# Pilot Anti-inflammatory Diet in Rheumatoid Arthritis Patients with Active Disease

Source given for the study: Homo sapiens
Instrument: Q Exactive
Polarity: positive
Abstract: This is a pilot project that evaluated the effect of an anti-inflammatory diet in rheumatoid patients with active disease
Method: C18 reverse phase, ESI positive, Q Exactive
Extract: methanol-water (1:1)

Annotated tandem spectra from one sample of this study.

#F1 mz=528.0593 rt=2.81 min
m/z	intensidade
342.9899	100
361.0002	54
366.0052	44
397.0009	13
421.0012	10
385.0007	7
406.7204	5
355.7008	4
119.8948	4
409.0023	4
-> Not annotated.

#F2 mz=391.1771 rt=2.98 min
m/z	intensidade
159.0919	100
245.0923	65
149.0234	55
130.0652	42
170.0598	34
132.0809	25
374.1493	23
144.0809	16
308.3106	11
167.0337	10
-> [M+H]+, C22H22N4O3, c1cccc2c(CC(NC(=O)C(N)Cc3c[nH]c4ccccc34)C(=O)O)c[nH]c12, H-trp-trp-oh [level 2]. (Carboxylic acids and derivatives).
Assigned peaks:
130.0652 C9H8N+ indolylmethyl (quinolinium)
132.0809 C9H10N+
144.0809 C10H10N+
149.0234 C8H5O3+
159.0919 C10H11N2+ tryptophan immonium
167.0337 C6H5N3O3+•
170.0598 C11H8NO+
245.0923 C13H13N2O3+
374.1493 C22H20N3O3+

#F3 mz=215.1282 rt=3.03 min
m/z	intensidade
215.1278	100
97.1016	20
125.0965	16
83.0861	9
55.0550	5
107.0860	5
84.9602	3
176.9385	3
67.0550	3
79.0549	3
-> Composition C11H19O4+; not identified further. Estimated probability 0.98.
Assigned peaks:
55.0550 C4H7+
67.0550 C5H7+
79.0549 C6H7+
83.0861 C6H11+
97.1016 C7H13+
107.0860 C8H11+
125.0965 C8H13O+
215.1278 C11H19O4+ (precursor)
Chance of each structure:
0.30 Ethylene azelate, O=C1CCCCCCCC(=O)OCCO1 as [M+H]+
0.05 9-(2-hydroxyethoxy)-9-oxononanoic acid, O=C(O)CCCCCCCC(=O)OCCO as [M+H-H2O]+ (in silico)
0.65 none of these

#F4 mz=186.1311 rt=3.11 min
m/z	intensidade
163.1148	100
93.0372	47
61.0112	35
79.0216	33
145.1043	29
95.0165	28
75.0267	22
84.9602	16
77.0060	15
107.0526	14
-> Unassigned.

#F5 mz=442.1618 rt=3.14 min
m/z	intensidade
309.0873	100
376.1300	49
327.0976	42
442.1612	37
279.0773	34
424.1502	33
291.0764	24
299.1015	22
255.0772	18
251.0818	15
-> Ion C22H24N3O7+, likely [M+H]+ of C22H23N3O7; structure open. Estimated probability 0.96.
Assigned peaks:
251.0818 C15H11N2O2+
255.0772 C14H11N2O3+
279.0773 C16H11N2O3+
291.0764 C17H11N2O3+
299.1015 C13H17NO7+•
309.0873 C17H13N2O4+
327.0976 C17H15N2O5+
376.1300 C21H18N3O4+
424.1502 C22H22N3O6+
442.1612 C22H24N3O7+ (precursor)
Chance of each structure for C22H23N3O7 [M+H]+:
0.17 O=C(CC(O)C(O)CO)c1nc(C(=O)N2CCCC2C(=O)O)cc2c1[nH]c1ccccc12 (in silico)
0.83 none of these

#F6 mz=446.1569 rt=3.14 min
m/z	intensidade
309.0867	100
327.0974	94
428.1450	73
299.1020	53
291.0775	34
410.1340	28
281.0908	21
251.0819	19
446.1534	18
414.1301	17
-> Ion C21H24N3O8+, likely [M+H]+ of C21H23N3O8; structure open. Likely class: Harmala alkaloids. Estimated probability 0.94.
Assigned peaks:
251.0819 C15H11N2O2+
281.0908 C13H15NO6+•
299.1020 C16H15N2O4+
309.0867 C17H13N2O4+
327.0974 C17H15N2O5+
410.1340 C21H20N3O6+
414.1301 C20H20N3O7+
428.1450 C21H22N3O7+
446.1534 C21H24N3O8+ (precursor)
Chance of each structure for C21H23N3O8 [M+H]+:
0.12 CC(O)C(NC(=O)c1cc2c([nH]c3ccccc32)c(C(=O)CC(O)C(O)CO)n1)C(=O)O (in silico)
0.88 none of these

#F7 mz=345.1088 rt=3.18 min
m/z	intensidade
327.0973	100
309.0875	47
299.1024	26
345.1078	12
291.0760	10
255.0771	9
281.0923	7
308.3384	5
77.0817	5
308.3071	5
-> Ion C17H17N2O6+, likely [M+H]+ of C17H16N2O6; structure open. Estimated probability 0.79.
Assigned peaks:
255.0771 C14H11N2O3+
281.0923 C16H13N2O3+
291.0760 C17H11N2O3+
299.1024 C16H15N2O4+
309.0875 C17H13N2O4+
327.0973 C17H15N2O5+
345.1078 C17H17N2O6+ (precursor)
Chance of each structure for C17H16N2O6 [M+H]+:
0.11 O=C(O)c1cc2c([nH]c3ccccc32)c(C(=O)CC(O)C(O)CO)n1 (in silico)
0.03 O=Cc1cc2c([nH]c3ccccc32)c(C(=O)C(O)C(O)C(O)CO)n1 (in silico)
0.86 none of these

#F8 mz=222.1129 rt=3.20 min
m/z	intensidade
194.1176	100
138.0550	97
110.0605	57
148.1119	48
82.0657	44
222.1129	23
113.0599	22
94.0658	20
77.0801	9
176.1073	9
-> Ion C12H16NO3+, likely [M+H]+ of C12H15NO3; structure open. Estimated probability 0.80.
Assigned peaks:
82.0657 C5H8N+
94.0658 C6H8N+
110.0605 C6H8NO+
113.0599 C6H9O2+
138.0550 C7H8NO2+
148.1119 C10H14N+
176.1073 C11H14NO+
194.1176 C11H16NO2+
222.1129 C12H16NO3+ (precursor)
Chance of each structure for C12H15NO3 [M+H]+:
0.42 CCC(C)C1C(=O)OCc2ccc(C=O)n21
0.03 Cc1ccc(C=O)n1C1C(=O)OC(C)C1C (in silico)
0.55 none of these

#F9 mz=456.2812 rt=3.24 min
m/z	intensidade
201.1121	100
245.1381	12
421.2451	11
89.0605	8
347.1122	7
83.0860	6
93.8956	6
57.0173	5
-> Ion C20H42NO10+, likely [M+NH4]+ of C20H38O10; structure open. Estimated probability 0.96.
Assigned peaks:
83.0860 C6H11+
89.0605 C4H9O2+
201.1121 C10H17O4+
245.1381 C12H21O5+
421.2451 C20H37O9+
Chance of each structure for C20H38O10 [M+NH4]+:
0.18 O=C(O)CCCCCCC(=O)OCCOCCOCCOCCOCCOCCO (in silico)
0.82 none of these

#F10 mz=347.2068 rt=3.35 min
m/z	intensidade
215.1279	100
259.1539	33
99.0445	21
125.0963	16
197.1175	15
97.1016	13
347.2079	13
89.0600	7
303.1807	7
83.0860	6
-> Ion C17H31O7+, likely [M+H]+ of C17H30O7; structure open. Estimated probability 0.87.
Assigned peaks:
83.0860 C6H11+
89.0600 C4H9O2+
97.1016 C7H13+
99.0445 C5H7O2+
125.0963 C8H13O+
197.1175 C11H17O3+
215.1279 C11H19O4+
259.1539 C13H23O5+
303.1807 C15H27O6+
347.2079 C17H31O7+ (precursor)
Chance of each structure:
0.48 1,4,7,10,13-pentaoxacyclodocosane-14,22-dione, O=C1CCCCCCCC(=O)OCCOCCOCCOCCO1 as [M+H]+
0.10 bis[2-(2-hydroxyethoxy)ethyl] nonanedioate, O=C(CCCCCCCC(=O)OCCOCCO)OCCOCCO as [M+H-H2O]+
0.42 none of these

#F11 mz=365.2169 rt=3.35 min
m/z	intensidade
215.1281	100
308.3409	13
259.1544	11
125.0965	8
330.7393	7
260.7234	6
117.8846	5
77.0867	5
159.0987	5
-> Composition C17H33O8+; not identified further. Another ion of the same compound would help confirm this. Estimated probability 0.91.
Assigned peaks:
125.0965 C8H13O+
215.1281 C11H19O4+
259.1544 C13H23O5+

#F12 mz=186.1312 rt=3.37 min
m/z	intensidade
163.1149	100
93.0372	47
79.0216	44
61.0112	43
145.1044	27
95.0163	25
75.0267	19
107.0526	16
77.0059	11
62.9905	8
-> No annotation.

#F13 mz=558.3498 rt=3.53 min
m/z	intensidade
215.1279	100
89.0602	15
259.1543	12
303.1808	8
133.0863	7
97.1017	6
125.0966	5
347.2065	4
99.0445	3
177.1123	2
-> Ion C25H52NO12+, likely [M+NH4]+ of C25H48O12; structure open. Estimated probability 1.00.
Assigned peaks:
89.0602 C4H9O2+
97.1017 C7H13+
125.0966 C8H13O+
133.0863 C6H13O3+
215.1279 C11H19O4+
259.1543 C13H23O5+
303.1808 C15H27O6+
Chance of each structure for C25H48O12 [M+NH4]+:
0.13 O=C(O)CCCCCCCC(=O)OCCOCCOCCOCCOCCOCCOCCOCCO (in silico)
0.09 O=C(CCCCCCCC(=O)OCCOCCOCCOCCO)OCCOCCOCCOCCO (in silico)
0.78 none of these

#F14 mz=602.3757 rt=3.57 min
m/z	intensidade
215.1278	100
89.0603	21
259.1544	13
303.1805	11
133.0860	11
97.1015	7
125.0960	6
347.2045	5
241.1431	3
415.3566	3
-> Ion C27H56NO13+, likely [M+NH4]+ of C27H52O13; structure open. Estimated probability 0.98.
Assigned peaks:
89.0603 C4H9O2+
97.1015 C7H13+
125.0960 C8H13O+
133.0860 C6H13O3+
215.1278 C11H19O4+
259.1544 C13H23O5+
303.1805 C15H27O6+
Chance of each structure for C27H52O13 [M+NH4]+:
0.15 O=C(O)CCCCCCCC(=O)OCCOCCOCCOCCOCCOCCOCCOCCOCCO (in silico)
0.07 O=C(CCCCCCCC(=O)OCCOCCOCCOCCOCCO)OCCOCCOCCOCCO (in silico)
0.78 none of these

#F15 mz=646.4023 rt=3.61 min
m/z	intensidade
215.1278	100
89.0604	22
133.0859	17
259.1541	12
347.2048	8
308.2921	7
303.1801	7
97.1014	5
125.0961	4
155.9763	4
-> Ion C29H60NO14+, likely [M+NH4]+ of C29H56O14; structure open. Estimated probability 0.97.
Assigned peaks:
89.0604 C4H9O2+
97.1014 C7H13+
125.0961 C8H13O+
133.0859 C6H13O3+
215.1278 C11H19O4+
259.1541 C13H23O5+
303.1801 C15H27O6+
Chance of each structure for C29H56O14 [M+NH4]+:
0.16 O=C(O)CCCCCCCC(=O)OCCOCCOCCOCCOCCOCCOCCOCCOCCOCCO (in silico)
0.84 none of these

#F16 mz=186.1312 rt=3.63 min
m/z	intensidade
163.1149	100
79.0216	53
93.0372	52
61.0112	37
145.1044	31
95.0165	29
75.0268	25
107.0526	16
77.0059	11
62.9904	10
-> Not annotated.

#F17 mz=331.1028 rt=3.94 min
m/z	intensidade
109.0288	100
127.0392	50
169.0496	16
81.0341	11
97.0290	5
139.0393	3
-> Composition C14H19O9+; not identified further. Likely class: Carboxylic acids and derivatives. Estimated probability 1.00.
Assigned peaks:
81.0341 C5H5O+
97.0290 C5H5O2+
109.0288 C6H5O2+
127.0392 C6H7O3+
169.0496 C8H9O4+
Chance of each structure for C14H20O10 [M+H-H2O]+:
0.18 CC(=O)OCC1OC(O)C(OC(C)=O)C(OC(C)=O)C1OC(C)=O
0.82 none of these

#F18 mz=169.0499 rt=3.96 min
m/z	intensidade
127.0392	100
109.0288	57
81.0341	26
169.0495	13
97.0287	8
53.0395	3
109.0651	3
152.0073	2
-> Composition C8H9O4+; not identified further. Estimated probability 0.99.
Assigned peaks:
81.0341 C5H5O+
97.0287 C5H5O2+
109.0288 C6H5O2+
127.0392 C6H7O3+
169.0495 C8H9O4+ (precursor)

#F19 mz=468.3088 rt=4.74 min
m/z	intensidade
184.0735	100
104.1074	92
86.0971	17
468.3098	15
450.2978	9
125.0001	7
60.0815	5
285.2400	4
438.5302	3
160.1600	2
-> Level 3: LPC 14:0 | C22H46NO7P | [M+H]+. The spectrum gives chain length, not branching or attachment site.
Assigned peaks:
60.0815 C3H10N+
86.0971 C5H12N+
104.1074 C5H14NO+
125.0001 C2H6O4P+
184.0735 C5H15NO4P+
450.2978 C22H45NO6P+
468.3098 C22H47NO7P+ (precursor)

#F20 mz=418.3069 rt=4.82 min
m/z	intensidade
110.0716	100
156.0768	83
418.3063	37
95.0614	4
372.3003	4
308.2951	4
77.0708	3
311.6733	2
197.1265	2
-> Ion C24H40N3O3+, likely [M+H]+ of C24H39N3O3; structure open. Likely class: Carboxylic acids and derivatives. Estimated probability 0.99.
Assigned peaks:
110.0716 C5H8N3+
156.0768 C6H10N3O2+
418.3063 C24H40N3O3+ (precursor)

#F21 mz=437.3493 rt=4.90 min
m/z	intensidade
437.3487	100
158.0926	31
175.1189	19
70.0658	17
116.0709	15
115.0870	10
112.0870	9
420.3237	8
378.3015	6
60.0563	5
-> Ion C24H45N4O3+, likely [M+H]+ of C24H44N4O3; structure open. Likely class: Carboxylic acids and derivatives. Estimated probability 0.99.
Assigned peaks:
70.0658 C4H8N+
112.0870 C5H10N3+
115.0870 C5H11N2O+
116.0709 C5H10NO2+
158.0926 C6H12N3O2+
175.1189 C6H15N4O2+
378.3015 C23H40NO3+
420.3237 C24H42N3O3+
437.3487 C24H45N4O3+ (precursor)

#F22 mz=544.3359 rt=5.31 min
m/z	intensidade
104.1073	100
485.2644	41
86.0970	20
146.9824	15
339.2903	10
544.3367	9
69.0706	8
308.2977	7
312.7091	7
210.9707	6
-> [M+Na]+ of LPC 18:1, C26H52NO7P; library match, given at the level the spectrum supports. Belongs to lysophosphatidylcholine.
Assigned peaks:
86.0970 C5H12N+
104.1073 C5H14NO+
146.9824 C2H5NaO4P+
339.2903 C21H39O3+
485.2644 C23H43NaO7P+
544.3367 C26H52NNaO7P+ (precursor)

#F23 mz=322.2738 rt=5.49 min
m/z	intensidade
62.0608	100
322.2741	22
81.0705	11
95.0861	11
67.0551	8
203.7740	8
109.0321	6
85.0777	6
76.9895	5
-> Level 3: NAE 18:3 | C20H35NO2 | [M+H]+. Double-bond position and branching are not determined.
Assigned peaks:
62.0608 C2H8NO+
67.0551 C5H7+
81.0705 C6H9+
95.0861 C7H11+
322.2741 C20H36NO2+ (precursor)

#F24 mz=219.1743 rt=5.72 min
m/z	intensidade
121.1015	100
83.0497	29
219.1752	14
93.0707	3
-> Composition C15H23O+; not identified further. Likely class: Prenol lipids. Estimated probability 1.00.
Assigned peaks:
83.0497 C5H7O+
121.1015 C9H13+
219.1752 C15H23O+ (precursor)
Chance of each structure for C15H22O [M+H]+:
0.30 Curlone, C=C1C=CC(C(C)CC(=O)C=C(C)C)CC1
0.70 none of these

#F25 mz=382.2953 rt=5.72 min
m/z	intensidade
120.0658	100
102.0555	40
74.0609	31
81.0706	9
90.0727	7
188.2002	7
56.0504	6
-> Composition C22H40NO4+; not identified further. Estimated probability 1.00.
Assigned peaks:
56.0504 C3H6N+
74.0609 C3H8NO+
81.0706 C6H9+
102.0555 C4H8NO2+
120.0658 C4H10NO3+
188.2002 C11H26NO+

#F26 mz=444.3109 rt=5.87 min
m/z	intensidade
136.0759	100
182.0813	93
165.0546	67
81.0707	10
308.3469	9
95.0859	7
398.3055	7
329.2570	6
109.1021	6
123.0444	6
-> Tentative: FA 18:2 amide of tyrosine (C27H41NO4, [M+H]+). Compound class: N-acyl amide.
Assigned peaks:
81.0707 C6H9+
95.0859 C7H11+
109.1021 C8H13+
123.0444 C7H7O2+
136.0759 C8H10NO+
165.0546 C9H9O3+
182.0813 C9H12NO3+

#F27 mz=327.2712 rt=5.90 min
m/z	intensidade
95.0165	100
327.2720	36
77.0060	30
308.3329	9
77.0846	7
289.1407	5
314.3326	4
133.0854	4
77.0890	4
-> Not annotated.

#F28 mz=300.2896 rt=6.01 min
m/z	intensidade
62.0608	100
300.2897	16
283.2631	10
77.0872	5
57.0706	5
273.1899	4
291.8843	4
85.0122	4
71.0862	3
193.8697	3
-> Level 3: NAE 16:0 | C18H37NO2 | [M+H]+. The spectrum gives chain length, not branching or attachment site.
Assigned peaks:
57.0706 C4H9+
62.0608 C2H8NO+
283.2631 C18H35O2+
300.2897 C18H38NO2+ (precursor)

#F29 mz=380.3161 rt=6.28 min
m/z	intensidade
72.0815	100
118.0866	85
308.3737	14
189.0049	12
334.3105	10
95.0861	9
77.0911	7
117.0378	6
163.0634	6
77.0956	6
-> Ion C23H42NO3+, likely [M+H]+ of C23H41NO3; structure open. Likely class: Carboxylic acids and derivatives. Estimated probability 0.93.
Assigned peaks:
72.0815 C4H10N+
95.0861 C7H11+
118.0866 C5H12NO2+
334.3105 C22H40NO+

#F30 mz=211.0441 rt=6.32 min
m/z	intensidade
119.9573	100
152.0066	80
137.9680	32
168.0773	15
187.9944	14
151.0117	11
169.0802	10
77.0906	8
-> No annotation.

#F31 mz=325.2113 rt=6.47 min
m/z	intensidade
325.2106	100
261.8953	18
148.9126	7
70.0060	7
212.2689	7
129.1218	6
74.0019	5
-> No annotation.

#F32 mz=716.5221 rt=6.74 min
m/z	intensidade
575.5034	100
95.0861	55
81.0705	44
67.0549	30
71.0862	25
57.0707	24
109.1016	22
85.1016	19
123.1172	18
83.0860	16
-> Level 3: PE 34:2 | C39H74NO8P | [M+H]+. Sum composition; the individual chains are not resolved.
Assigned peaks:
57.0707 C4H9+
67.0549 C5H7+
71.0862 C5H11+
81.0705 C6H9+
83.0860 C6H11+
85.1016 C6H13+
95.0861 C7H11+
109.1016 C8H13+
123.1172 C9H15+
575.5034 C37H67O4+

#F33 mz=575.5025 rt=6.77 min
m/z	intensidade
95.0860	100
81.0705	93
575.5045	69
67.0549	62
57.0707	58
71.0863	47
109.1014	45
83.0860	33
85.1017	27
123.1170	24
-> Composition C37H67O4+; not identified further. Likely class: Glycerolipids. Estimated probability 1.00.
Assigned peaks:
57.0707 C4H9+
67.0549 C5H7+
71.0863 C5H11+
81.0705 C6H9+
83.0860 C6H11+
85.1017 C6H13+
95.0860 C7H11+
109.1014 C8H13+
123.1170 C9H15+
575.5045 C37H67O4+ (precursor)

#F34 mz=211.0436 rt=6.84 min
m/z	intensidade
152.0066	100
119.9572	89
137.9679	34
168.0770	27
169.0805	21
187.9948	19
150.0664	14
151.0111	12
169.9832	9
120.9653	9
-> No confident match or formula.

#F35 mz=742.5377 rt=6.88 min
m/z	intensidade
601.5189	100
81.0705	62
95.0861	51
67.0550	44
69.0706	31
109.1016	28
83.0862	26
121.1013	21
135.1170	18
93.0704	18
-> Level 3: PE 36:3 | C41H76NO8P | [M+H]+.
Assigned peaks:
67.0550 C5H7+
69.0706 C5H9+
81.0705 C6H9+
83.0862 C6H11+
93.0704 C7H9+
95.0861 C7H11+
109.1016 C8H13+
121.1013 C9H13+
135.1170 C10H15+
601.5189 C39H69O4+

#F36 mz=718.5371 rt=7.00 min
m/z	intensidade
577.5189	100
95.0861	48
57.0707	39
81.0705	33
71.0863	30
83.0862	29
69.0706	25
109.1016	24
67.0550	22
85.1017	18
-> Lipid: PE 34:1 (C39H76NO8P, [M+H]+). Only the total of carbons and double bonds is known.
Assigned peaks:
57.0707 C4H9+
67.0550 C5H7+
69.0706 C5H9+
71.0863 C5H11+
81.0705 C6H9+
83.0862 C6H11+
85.1017 C6H13+
95.0861 C7H11+
109.1016 C8H13+
577.5189 C37H69O4+

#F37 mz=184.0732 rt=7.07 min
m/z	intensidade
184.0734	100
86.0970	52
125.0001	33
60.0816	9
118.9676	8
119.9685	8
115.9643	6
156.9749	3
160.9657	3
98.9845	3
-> Composition C5H15NO4P+; not identified further. Likely class: Organonitrogen compounds. Estimated probability 1.00.
Assigned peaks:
60.0816 C3H10N+
86.0970 C5H12N+
98.9845 H4O4P+
125.0001 C2H6O4P+
184.0734 C5H15NO4P+ (precursor)

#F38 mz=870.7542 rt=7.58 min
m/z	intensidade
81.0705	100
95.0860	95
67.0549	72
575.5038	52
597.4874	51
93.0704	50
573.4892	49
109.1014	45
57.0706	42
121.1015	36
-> Lipid: TG 52:5 (C55H96O6, [M+NH4]+). Sum composition; the individual chains are not resolved.
Assigned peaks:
57.0706 C4H9+
67.0549 C5H7+
81.0705 C6H9+
93.0704 C7H9+
95.0860 C7H11+
109.1014 C8H13+
121.1015 C9H13+
573.4892 C37H65O4+
575.5038 C37H67O4+
597.4874 C39H65O4+
